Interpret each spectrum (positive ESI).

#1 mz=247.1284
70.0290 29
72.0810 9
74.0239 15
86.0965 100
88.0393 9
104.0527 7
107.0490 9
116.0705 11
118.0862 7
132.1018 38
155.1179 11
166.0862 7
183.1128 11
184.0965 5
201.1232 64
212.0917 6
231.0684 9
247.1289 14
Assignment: C10H19N2O5+; most likely C10H18N2O5 as [M+H]+. No structure assigned. Elutes at 33 s.
Structure candidates for C10H18N2O5 [M+H]+, most likely first: beta-Aspartylleucine, CC(C)CC(NC(=O)CC(N)C(=O)O)C(=O)O, p=0.43; Asp-Ile, CCC(C)C(NC(=O)C(N)CC(=O)O)C(=O)O, p=0.03; none of these, p=0.54
Assigned peaks: m/z 70.0290 C3H4NO+; m/z 72.0810 C4H10N+; m/z 74.0239 C2H4NO2+; m/z 86.0965 C5H12N+; m/z 88.0393 C3H6NO2+; m/z 107.0490 C7H7O+; m/z 116.0705 C5H10NO2+; m/z 118.0862 C5H12NO2+; m/z 132.1018 C6H14NO2+; m/z 155.1179 C8H15N2O+; m/z 166.0862 C9H12NO2+; m/z 183.1128 C9H15N2O2+; m/z 184.0965 C9H14NO3+; m/z 201.1232 C9H17N2O3+; m/z 212.0917 C10H14NO4+; m/z 247.1289 C10H19N2O5+ (precursor)

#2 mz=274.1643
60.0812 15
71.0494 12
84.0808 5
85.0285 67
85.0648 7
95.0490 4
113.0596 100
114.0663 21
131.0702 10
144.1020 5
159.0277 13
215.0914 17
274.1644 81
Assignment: CAR 6:1;O, C13H23NO5, [M+H]+; acylcarnitine by its class-specific fragments. Elutes at 33 s.
Assigned peaks: m/z 60.0812 C3H10N+; m/z 71.0494 C4H7O+; m/z 84.0808 C5H10N+; m/z 85.0285 C4H5O2+; m/z 85.0648 C5H9O+; m/z 113.0596 C6H9O2+; m/z 131.0702 C6H11O3+; m/z 144.1020 C7H14NO2+; m/z 215.0914 C10H15O5+; m/z 274.1644 C13H24NO5+ (precursor)

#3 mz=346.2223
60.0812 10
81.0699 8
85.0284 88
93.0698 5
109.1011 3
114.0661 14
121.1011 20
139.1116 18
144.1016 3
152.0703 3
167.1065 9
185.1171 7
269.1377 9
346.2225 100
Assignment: Level 3: CAR 10:1;O2 | C17H31NO6 | [M+H]+. Elutes at 35 s.
Assigned peaks: m/z 60.0812 C3H10N+; m/z 81.0699 C6H9+; m/z 85.0284 C4H5O2+; m/z 93.0698 C7H9+; m/z 121.1011 C9H13+; m/z 139.1116 C9H15O+; m/z 167.1065 C10H15O2+; m/z 185.1171 C10H17O3+; m/z 269.1377 C14H21O5+; m/z 346.2225 C17H32NO6+ (precursor)

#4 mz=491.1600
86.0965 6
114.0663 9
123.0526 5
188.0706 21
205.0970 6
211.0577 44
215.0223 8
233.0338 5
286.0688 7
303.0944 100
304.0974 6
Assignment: Not annotated. Elutes at 47 s.

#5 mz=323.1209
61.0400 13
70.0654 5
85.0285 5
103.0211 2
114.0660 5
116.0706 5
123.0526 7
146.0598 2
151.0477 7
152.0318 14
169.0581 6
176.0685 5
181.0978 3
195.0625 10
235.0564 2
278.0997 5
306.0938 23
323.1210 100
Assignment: C13H20N2NaO6+; most likely C13H20N2O6 as [M+Na]+. No structure assigned. Class: Carboxylic acids and derivatives. Elutes at 44 s.
Assigned peaks: m/z 70.0654 C4H8N+; m/z 85.0285 C4H5O2+; m/z 116.0706 C5H10NO2+; m/z 123.0526 C4H8N2NaO+; m/z 146.0598 C9H8NO+; m/z 151.0477 C5H8N2NaO2+; m/z 152.0318 C5H7NNaO3+; m/z 169.0581 C5H10N2NaO3+; m/z 176.0685 C8H11NNaO2+; m/z 195.0625 C8H12NaO4+; m/z 235.0564 C10H12NaO5+; m/z 278.0997 C12H17NNaO5+; m/z 306.0938 C13H17NNaO6+; m/z 323.1210 C13H20N2NaO6+ (precursor)

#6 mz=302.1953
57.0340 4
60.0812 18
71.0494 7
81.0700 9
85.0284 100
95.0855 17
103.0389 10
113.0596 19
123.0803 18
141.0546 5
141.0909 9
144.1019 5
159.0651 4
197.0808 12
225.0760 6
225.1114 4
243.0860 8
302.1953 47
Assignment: acylcarnitine; CAR 8:1;O; C15H27NO5; [M+H]+. Elutes at 41 s.
Assigned peaks: m/z 60.0812 C3H10N+; m/z 71.0494 C4H7O+; m/z 81.0700 C6H9+; m/z 85.0284 C4H5O2+; m/z 95.0855 C7H11+; m/z 103.0389 C4H7O3+; m/z 113.0596 C6H9O2+; m/z 123.0803 C8H11O+; m/z 141.0546 C7H9O3+; m/z 141.0909 C8H13O2+; m/z 144.1019 C7H14NO2+; m/z 159.0651 C7H11O4+; m/z 225.1114 C12H17O4+; m/z 302.1953 C15H28NO5+ (precursor)

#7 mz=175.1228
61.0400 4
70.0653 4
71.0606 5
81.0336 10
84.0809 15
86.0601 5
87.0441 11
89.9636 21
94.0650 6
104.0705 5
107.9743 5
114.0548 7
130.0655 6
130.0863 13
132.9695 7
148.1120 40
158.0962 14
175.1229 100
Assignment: Composition C11H15N2+; not identified further. Possibly formed in the source. Elutes at 38 s.
Assigned peaks: m/z 70.0653 C4H8N+; m/z 71.0606 C3H7N2+; m/z 84.0809 C5H10N+; m/z 94.0650 C6H8N+; m/z 130.0655 C9H8N+; m/z 148.1120 C10H14N+; m/z 158.0962 C11H12N+; m/z 175.1229 C11H15N2+ (precursor)

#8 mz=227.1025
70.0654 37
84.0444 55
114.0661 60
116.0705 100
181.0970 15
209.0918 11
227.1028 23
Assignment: [M+H]+ of PyroGlu-Pro (C10H14N2O4); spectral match. O=C1CCC(C(=O)N2CCCC2C(=O)O)N1. Compound class: Organic acids and derivatives / Carboxylic acids and derivatives. Elutes at 30 s.
Assigned peaks: m/z 70.0654 C4H8N+ pyrrolinium (proline/pyrrolidine immonium); m/z 84.0444 C4H6NO+; m/z 116.0705 C5H10NO2+; m/z 181.0970 C9H13N2O2+; m/z 209.0918 C10H13N2O3+; m/z 227.1028 C10H15N2O4+ (precursor)

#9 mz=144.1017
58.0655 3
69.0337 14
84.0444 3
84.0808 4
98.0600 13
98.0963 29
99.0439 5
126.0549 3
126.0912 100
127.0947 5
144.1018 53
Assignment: Composition C7H14NO2+; not identified further. Elutes at 31 s.
Assigned peaks: m/z 69.0337 C4H5O+; m/z 84.0808 C5H10N+; m/z 98.0600 C5H8NO+; m/z 98.0963 C6H12N+; m/z 99.0439 C5H7O2+; m/z 126.0912 C7H12NO+; m/z 144.1018 C7H14NO2+ (precursor)

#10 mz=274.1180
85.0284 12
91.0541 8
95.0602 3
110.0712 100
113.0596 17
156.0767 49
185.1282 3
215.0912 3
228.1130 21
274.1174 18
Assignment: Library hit: O=C(Cc1ccccc1)NC(Cc1cnc[nH]1)C(=O)O; C14H15N3O3; [M+H]+. Elutes at 40 s.
Assigned peaks: m/z 91.0541 C7H7+ benzyl/tropylium; m/z 95.0602 C5H7N2+; m/z 110.0712 C5H8N3+ histidine immonium; m/z 156.0767 C6H10N3O2+; m/z 228.1130 C13H14N3O+; m/z 274.1174 C14H16N3O3+ (precursor)

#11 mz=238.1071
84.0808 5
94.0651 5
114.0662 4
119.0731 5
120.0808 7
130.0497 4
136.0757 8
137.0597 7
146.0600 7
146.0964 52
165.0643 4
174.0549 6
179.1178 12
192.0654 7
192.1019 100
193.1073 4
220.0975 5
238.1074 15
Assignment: C12H16NO4+; most likely C12H15NO4 as [M+H]+. No structure assigned. Elutes at 34 s.
Assigned peaks: m/z 84.0808 C5H10N+; m/z 94.0651 C6H8N+; m/z 120.0808 C8H10N+; m/z 136.0757 C8H10NO+; m/z 137.0597 C8H9O2+; m/z 146.0600 C9H8NO+; m/z 146.0964 C10H12N+; m/z 174.0549 C10H8NO2+; m/z 192.0654 C10H10NO3+; m/z 192.1019 C11H14NO2+; m/z 220.0975 C12H14NO3+; m/z 238.1074 C12H16NO4+ (precursor)

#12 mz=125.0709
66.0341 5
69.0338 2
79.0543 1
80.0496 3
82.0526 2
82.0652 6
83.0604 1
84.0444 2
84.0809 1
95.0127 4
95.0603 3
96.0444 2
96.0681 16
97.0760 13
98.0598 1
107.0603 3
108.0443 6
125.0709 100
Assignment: Composition C6H9N2O+; not identified further. Elutes at 30 s.
Assigned peaks: m/z 66.0341 C4H4N+; m/z 69.0338 C4H5O+; m/z 80.0496 C5H6N+; m/z 82.0652 C5H8N+; m/z 83.0604 C4H7N2+; m/z 84.0444 C4H6NO+; m/z 95.0603 C5H7N2+; m/z 96.0444 C5H6NO+; m/z 97.0760 C5H9N2+; m/z 98.0598 C5H8NO+; m/z 107.0603 C6H7N2+; m/z 108.0443 C6H6NO+; m/z 125.0709 C6H9N2O+ (precursor)

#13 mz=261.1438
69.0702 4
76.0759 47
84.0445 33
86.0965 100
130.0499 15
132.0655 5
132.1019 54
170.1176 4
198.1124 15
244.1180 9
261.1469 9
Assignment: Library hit: gamma-Glutamylleucine; C11H20N2O5; [M+H]+; CC(C)CC(NC(=O)CCC(N)C(=O)O)C(=O)O. Stereochemistry is not determined. Elutes at 40 s.
Assigned peaks: m/z 84.0445 C4H6NO+; m/z 86.0965 C5H12N+; m/z 130.0499 C5H8NO3+; m/z 132.1019 C6H14NO2+; m/z 170.1176 C9H16NO2+; m/z 198.1124 C10H16NO3+; m/z 244.1180 C11H18NO5+; m/z 261.1469 C11H21N2O5+ (precursor)

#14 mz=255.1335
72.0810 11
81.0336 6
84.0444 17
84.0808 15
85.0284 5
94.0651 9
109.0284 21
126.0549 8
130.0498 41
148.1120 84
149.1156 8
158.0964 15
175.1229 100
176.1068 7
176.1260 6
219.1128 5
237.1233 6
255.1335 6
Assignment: C12H19N2O4+; most likely C12H18N2O4 as [M+H]+. No structure assigned. Class: Carboxylic acids and derivatives. Elutes at 37 s.
Structure candidates for C12H18N2O4 [M+H]+, most likely first: pyrraline, NC(CCCCn1c(C=O)ccc1CO)C(=O)O, p=0.21; CCC=CC=CC(=O)NC(CCC(N)=O)C(=O)O (in silico), p=0.03; none of these, p=0.76
Assigned peaks: m/z 72.0810 C4H10N+; m/z 81.0336 C5H5O+; m/z 84.0444 C4H6NO+; m/z 84.0808 C5H10N+; m/z 85.0284 C4H5O2+; m/z 94.0651 C6H8N+; m/z 109.0284 C6H5O2+; m/z 126.0549 C6H8NO2+; m/z 130.0498 C5H8NO3+; m/z 148.1120 C10H14N+; m/z 158.0964 C11H12N+; m/z 175.1229 C11H15N2+; m/z 176.1068 C11H14NO+; m/z 219.1128 C12H15N2O2+; m/z 237.1233 C12H17N2O3+; m/z 255.1335 C12H19N2O4+ (precursor)

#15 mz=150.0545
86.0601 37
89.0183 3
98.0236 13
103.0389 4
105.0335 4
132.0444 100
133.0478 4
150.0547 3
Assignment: C8H8NO2+; most likely C8H7NO2 as [M+H]+. No structure assigned. Elutes at 44 s.
Structure candidates for C8H7NO2 [M+H]+, most likely first: 3H-indole-2,3-diol, OC1=Nc2ccccc2C1O, p=0.22; none of these, p=0.78
Assigned peaks: m/z 98.0236 C4H4NO2+; m/z 132.0444 C8H6NO+; m/z 150.0547 C8H8NO2+ (precursor)

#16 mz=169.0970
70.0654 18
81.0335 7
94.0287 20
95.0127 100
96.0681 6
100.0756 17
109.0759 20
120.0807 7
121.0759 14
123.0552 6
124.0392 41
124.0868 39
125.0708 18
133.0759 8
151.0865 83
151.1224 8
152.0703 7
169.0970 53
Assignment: C8H13N2O2+; most likely C8H12N2O2 as [M+H]+. No structure assigned. Elutes at 31 s.
Assigned peaks: m/z 70.0654 C4H8N+; m/z 81.0335 C5H5O+; m/z 94.0287 C5H4NO+; m/z 95.0127 C5H3O2+; m/z 100.0756 C5H10NO+; m/z 109.0759 C6H9N2+; m/z 121.0759 C7H9N2+; m/z 123.0552 C6H7N2O+; m/z 124.0392 C6H6NO2+; m/z 125.0708 C6H9N2O+; m/z 133.0759 C8H9N2+; m/z 151.0865 C8H11N2O+; m/z 152.0703 C8H10NO2+; m/z 169.0970 C8H13N2O2+ (precursor)

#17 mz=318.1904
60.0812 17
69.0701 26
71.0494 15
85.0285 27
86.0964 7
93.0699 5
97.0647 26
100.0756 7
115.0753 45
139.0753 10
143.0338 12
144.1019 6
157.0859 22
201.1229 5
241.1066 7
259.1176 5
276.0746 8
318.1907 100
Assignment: [M+H]+ of CAR 8:1;O2, C15H27NO6 (rule-based lipid annotation). Elutes at 31 s.
Assigned peaks: m/z 60.0812 C3H10N+; m/z 69.0701 C5H9+; m/z 71.0494 C4H7O+; m/z 85.0285 C4H5O2+; m/z 86.0964 C5H12N+; m/z 93.0699 C7H9+; m/z 97.0647 C6H9O+; m/z 100.0756 C5H10NO+; m/z 115.0753 C6H11O2+; m/z 139.0753 C8H11O2+; m/z 143.0338 C6H7O4+; m/z 144.1019 C7H14NO2+; m/z 157.0859 C8H13O3+; m/z 241.1066 C12H17O5+; m/z 259.1176 C12H19O6+; m/z 318.1907 C15H28NO6+ (precursor)

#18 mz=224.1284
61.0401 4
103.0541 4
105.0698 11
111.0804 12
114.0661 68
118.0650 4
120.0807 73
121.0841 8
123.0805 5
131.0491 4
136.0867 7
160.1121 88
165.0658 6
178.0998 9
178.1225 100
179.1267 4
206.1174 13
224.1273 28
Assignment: Composition C12H18NO3+; not identified further. Elutes at 38 s.
Assigned peaks: m/z 105.0698 C8H9+; m/z 111.0804 C7H11O+; m/z 118.0650 C8H8N+; m/z 120.0807 C8H10N+; m/z 123.0805 C8H11O+; m/z 160.1121 C11H14N+; m/z 178.1225 C11H16NO+; m/z 206.1174 C12H16NO2+; m/z 224.1273 C12H18NO3+ (precursor)

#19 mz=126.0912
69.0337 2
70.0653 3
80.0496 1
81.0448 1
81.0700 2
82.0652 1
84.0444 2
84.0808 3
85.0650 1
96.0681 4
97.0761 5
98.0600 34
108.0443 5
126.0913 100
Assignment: Composition C7H12NO+; not identified further. Possibly formed in the source. Elutes at 36 s.
Assigned peaks: m/z 69.0337 C4H5O+; m/z 70.0653 C4H8N+; m/z 80.0496 C5H6N+; m/z 81.0700 C6H9+; m/z 84.0444 C4H6NO+; m/z 84.0808 C5H10N+; m/z 98.0600 C5H8NO+; m/z 126.0913 C7H12NO+ (precursor)

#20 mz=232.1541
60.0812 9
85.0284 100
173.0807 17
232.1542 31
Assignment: CAR 4:0, C11H21NO4, [M+H]+; acylcarnitine by its class-specific fragments. Branching and the place of the chain on the backbone are not determined. Elutes at 32 s.
Assigned peaks: m/z 60.0812 C3H10N+; m/z 85.0284 C4H5O2+; m/z 173.0807 C8H13O4+; m/z 232.1542 C11H22NO4+ (precursor)

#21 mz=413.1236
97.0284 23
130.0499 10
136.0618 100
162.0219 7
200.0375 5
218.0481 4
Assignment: C15H21N6O6S+; most likely C15H20N6O6S as [M+H]+. No structure assigned. Class: 5'-deoxyribonucleosides. Elutes at 29 s.
Structure candidates for C15H20N6O6S [M+H]+, most likely first: CC(=O)NC(CSCC1OC(n2cnc3c(N)ncnc32)C(O)C1O)C(=O)O (in silico), p=0.22; none of these, p=0.78
Assigned peaks: m/z 97.0284 C5H5O2+; m/z 130.0499 C5H8NO3+; m/z 136.0618 C5H6N5+; m/z 162.0219 C5H8NO3S+; m/z 200.0375 C8H10NO3S+

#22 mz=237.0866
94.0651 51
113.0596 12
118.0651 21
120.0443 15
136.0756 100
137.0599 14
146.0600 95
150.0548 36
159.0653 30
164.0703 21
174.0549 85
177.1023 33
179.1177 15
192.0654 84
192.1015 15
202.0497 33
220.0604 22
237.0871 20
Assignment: [M+H]+ of C11H12N2O4. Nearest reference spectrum Formylkynurenine, NC(CC(=O)c1ccccc1NC=O)C(=O)O; the fit is partial, so an isomer is as likely. Elutes at 30 s.
Assigned peaks: m/z 94.0651 C6H8N+; m/z 118.0651 C8H8N+; m/z 120.0443 C7H6NO+; m/z 136.0756 C8H10NO+; m/z 146.0600 C9H8NO+; m/z 150.0548 C8H8NO2+; m/z 164.0703 C9H10NO2+; m/z 174.0549 C10H8NO2+; m/z 192.0654 C10H10NO3+; m/z 202.0497 C11H8NO3+; m/z 220.0604 C11H10NO4+; m/z 237.0871 C11H13N2O4+ (precursor)

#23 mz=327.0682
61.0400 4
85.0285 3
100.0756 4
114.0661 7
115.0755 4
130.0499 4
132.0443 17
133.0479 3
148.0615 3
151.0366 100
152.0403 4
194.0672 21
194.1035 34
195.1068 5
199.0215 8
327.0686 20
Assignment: C12H16NaO9+; most likely C12H16O9 as [M+Na]+. No structure assigned. Class: Organooxygen compounds. Elutes at 34 s.
Structure candidates for C12H16O9 [M+Na]+, most likely first: CC1=C(OC2OC(C(=O)O)C(O)C(O)C2O)C(=O)C(C)O1 (in silico), p=0.11; none of these, p=0.89
Assigned peaks: m/z 115.0755 C6H11O2+; m/z 151.0366 C6H8NaO3+; m/z 199.0215 C6H8NaO6+; m/z 327.0686 C12H16NaO9+ (precursor)

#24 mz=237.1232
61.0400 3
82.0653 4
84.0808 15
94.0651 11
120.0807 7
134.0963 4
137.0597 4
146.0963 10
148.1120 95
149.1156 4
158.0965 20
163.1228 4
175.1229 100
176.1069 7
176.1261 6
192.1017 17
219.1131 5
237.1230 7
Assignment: Composition C12H17N2O3+; not identified further. Elutes at 37 s.
Structure candidates for C12H18N2O4 [M+H-H2O]+, most likely first: pyrraline, NC(CCCCn1c(C=O)ccc1CO)C(=O)O, p=0.25; none of these, p=0.75
Assigned peaks: m/z 82.0653 C5H8N+; m/z 84.0808 C5H10N+; m/z 94.0651 C6H8N+; m/z 120.0807 C8H10N+; m/z 137.0597 C8H9O2+; m/z 146.0963 C10H12N+; m/z 148.1120 C10H14N+; m/z 158.0965 C11H12N+; m/z 163.1228 C10H15N2+; m/z 175.1229 C11H15N2+; m/z 176.1069 C11H14NO+; m/z 192.1017 C11H14NO2+; m/z 219.1131 C12H15N2O2+; m/z 237.1230 C12H17N2O3+ (precursor)

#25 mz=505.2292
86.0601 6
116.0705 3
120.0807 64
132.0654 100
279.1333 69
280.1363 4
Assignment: C24H33N4O8+; most likely C24H32N4O8 as [M+H]+. No structure assigned. Elutes at 32 s.
Structure candidates for C24H32N4O8 [M+H]+, most likely first: O=C(O)CCC(NC(=O)C1CCCN1)C(=O)NC(Cc1ccccc1)C(=O)N1CC(O)CC1C(=O)O (in silico), p=0.10; none of these, p=0.90
Assigned peaks: m/z 86.0601 C4H8NO+; m/z 120.0807 C8H10N+; m/z 132.0654 C5H10NO3+; m/z 279.1333 C14H19N2O4+

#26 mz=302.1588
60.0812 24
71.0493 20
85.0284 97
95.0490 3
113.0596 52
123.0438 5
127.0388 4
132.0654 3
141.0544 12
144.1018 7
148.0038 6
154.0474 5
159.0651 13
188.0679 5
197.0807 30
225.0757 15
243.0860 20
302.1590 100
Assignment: Lipid: CAR 7:2;O2 (C14H23NO6, [M+H]+). Elutes at 31 s.
Assigned peaks: m/z 60.0812 C3H10N+; m/z 71.0493 C4H7O+; m/z 85.0284 C4H5O2+; m/z 113.0596 C6H9O2+; m/z 123.0438 C7H7O2+; m/z 127.0388 C6H7O3+; m/z 141.0544 C7H9O3+; m/z 144.1018 C7H14NO2+; m/z 159.0651 C7H11O4+; m/z 197.0807 C10H13O4+; m/z 225.0757 C11H13O5+; m/z 243.0860 C11H15O6+; m/z 302.1590 C14H24NO6+ (precursor)

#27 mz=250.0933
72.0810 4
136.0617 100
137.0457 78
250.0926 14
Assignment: C10H12N5O3+; most likely C10H11N5O3 as [M+H]+. No structure assigned. Elutes at 31 s.
Structure candidates for C10H11N5O3 [M+H]+, most likely first: Nc1ncnc2c1ncn2C1OC(CO)C2OC21, p=0.11; Nc1ncnc2c1ncn2C1C=C(O)C(CO)O1 (in silico), p=0.07; Nc1ncnc2c1ncn2C1OC(CO)=CC1O, p=0.06; 2-(6-aminopurin-9-yl)-5-methylideneoxolane-3,4-diol, C=C1OC(n2cnc3c(N)ncnc32)C(O)C1O, p=0.03; none of these, p=0.73
Assigned peaks: m/z 136.0617 C5H6N5+; m/z 137.0457 C5H5N4O+; m/z 250.0926 C10H12N5O3+ (precursor)

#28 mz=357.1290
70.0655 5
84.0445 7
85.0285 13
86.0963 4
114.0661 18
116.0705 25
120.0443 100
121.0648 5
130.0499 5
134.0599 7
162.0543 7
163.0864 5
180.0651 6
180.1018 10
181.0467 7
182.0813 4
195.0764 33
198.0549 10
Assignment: C15H21N2O8+; most likely C15H20N2O8 as [M+H]+. No structure assigned. Class: Carboxylic acids and derivatives. Elutes at 41 s.
Structure candidates for C15H20N2O8 [M+H]+, most likely first: O=C(O)CNC(=O)c1ccccc1NC1OC(CO)C(O)C(O)C1O (in silico), p=0.13; O=C(O)CNC(=O)c1ccc(NC2OC(CO)C(O)C(O)C2O)cc1 (in silico), p=0.03; none of these, p=0.84
Assigned peaks: m/z 70.0655 C4H8N+; m/z 84.0445 C4H6NO+; m/z 85.0285 C4H5O2+; m/z 116.0705 C5H10NO2+; m/z 120.0443 C7H6NO+; m/z 121.0648 C8H9O+; m/z 130.0499 C5H8NO3+; m/z 134.0599 C8H8NO+; m/z 162.0543 C9H8NO2+; m/z 163.0864 C9H11N2O+; m/z 180.0651 C9H10NO3+; m/z 180.1018 C10H14NO2+; m/z 182.0813 C9H12NO3+; m/z 195.0764 C9H11N2O3+; m/z 198.0549 C12H8NO2+

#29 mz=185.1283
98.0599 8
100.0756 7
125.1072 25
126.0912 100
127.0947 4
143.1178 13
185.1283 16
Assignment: Composition C9H17N2O2+; not identified further. Elutes at 35 s.
Assigned peaks: m/z 98.0599 C5H8NO+; m/z 100.0756 C5H10NO+; m/z 125.1072 C7H13N2+; m/z 126.0912 C7H12NO+; m/z 143.1178 C7H15N2O+; m/z 185.1283 C9H17N2O2+ (precursor)

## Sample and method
Organism or sample type: Homo sapiens
Acquired on: Q Exactive
Preparation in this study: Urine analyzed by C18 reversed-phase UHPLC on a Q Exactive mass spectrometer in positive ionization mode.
Clinical group: healthy
Material: urine
Method: C18 RP-UHPLC positive mode, Q Exactive
Data set: SEED Grants - - Urine
Repository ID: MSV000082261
